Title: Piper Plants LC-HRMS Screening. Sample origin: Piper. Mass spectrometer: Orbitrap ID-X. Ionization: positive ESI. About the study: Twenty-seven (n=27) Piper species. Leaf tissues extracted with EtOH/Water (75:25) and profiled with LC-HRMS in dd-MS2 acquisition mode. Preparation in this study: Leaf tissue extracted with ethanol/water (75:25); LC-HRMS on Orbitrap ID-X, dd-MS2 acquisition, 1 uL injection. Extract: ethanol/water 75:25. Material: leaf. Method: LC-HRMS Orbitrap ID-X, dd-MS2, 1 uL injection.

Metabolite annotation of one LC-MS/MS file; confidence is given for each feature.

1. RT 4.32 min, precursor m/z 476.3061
87.0439/0.097 [C4H7O2+]
89.0595/1.000 [C4H9O2+ from *CCOCCO]
133.0859/0.399 [C6H13O3+ from *CCOCCOCCO]
158.8853/0.041
327.1343/0.102
Assignment: Best structure, with high confidence: decaethylene glycol, OCCOCCOCCOCCOCCOCCOCCOCCOCCOCCO (C20H42O11, [M+NH4]+). Likely class: Organooxygen compounds.
Possible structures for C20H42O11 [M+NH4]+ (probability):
- decaethylene glycol, OCCOCCOCCOCCOCCOCCOCCOCCOCCOCCO: 0.90
- other: 0.10

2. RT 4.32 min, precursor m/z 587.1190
176.0347/0.125
410.0781/0.281
438.0731/1.000
439.0808/0.127
523.1050/0.274 [C18H14F3N10O6+]
524.1107/0.122
541.1152/0.485 [C18H16F3N10O7+]
559.1254/0.437 [C18H18F3N10O8+]
569.1122/0.208
587.1209/0.540 [precursor]
Assignment: Level 4: C19H17F3N10O9 | [M+H]+.

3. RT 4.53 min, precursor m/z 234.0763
103.0543/0.110 [C8H7+]
118.0650/0.106 [C8H8N+]
120.0808/1.000 [C8H10N+]
144.0818/0.050
146.0603/0.151 [C9H8NO+]
Assignment: Tentative composition C12H12NO4+.

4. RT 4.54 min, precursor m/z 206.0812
91.0540/0.050 [C7H7+]
93.0696/0.062 [C7H9+]
103.0540/0.265 [C8H7+]
118.0650/0.218 [C8H8N+]
120.0806/1.000 [C8H10N+]
146.0598/0.094 [C9H8NO+]
Assignment: The ion is C11H12NO3+.
Possible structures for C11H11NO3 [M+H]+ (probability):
- 3-(2,3-dihydroindol-1-yl)-3-oxopropanoic acid, O=C(O)CC(=O)N1CCc2ccccc21: 0.12
- O=C(O)CC(=O)NC=Cc1ccccc1 (in silico): 0.03
- other: 0.85

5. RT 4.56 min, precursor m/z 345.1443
164.0342/0.750 [C8H6NO3+]
244.0968/0.279 [C14H14NO3+]
254.0812/0.261 [C15H12NO3+]
271.0839/0.180 [C15H13NO4+•]
272.0919/0.771 [C15H14NO4+]
272.1278/0.224 [C16H18NO3+]
299.0788/1.000 [C16H13NO5+•]
300.0861/0.266 [C16H14NO5+]
300.1233/0.620 [C17H18NO4+]
328.1174/0.618 [C18H18NO5+]
Assignment: Precursor ion composition C18H21N2O5+; no structure assigned.
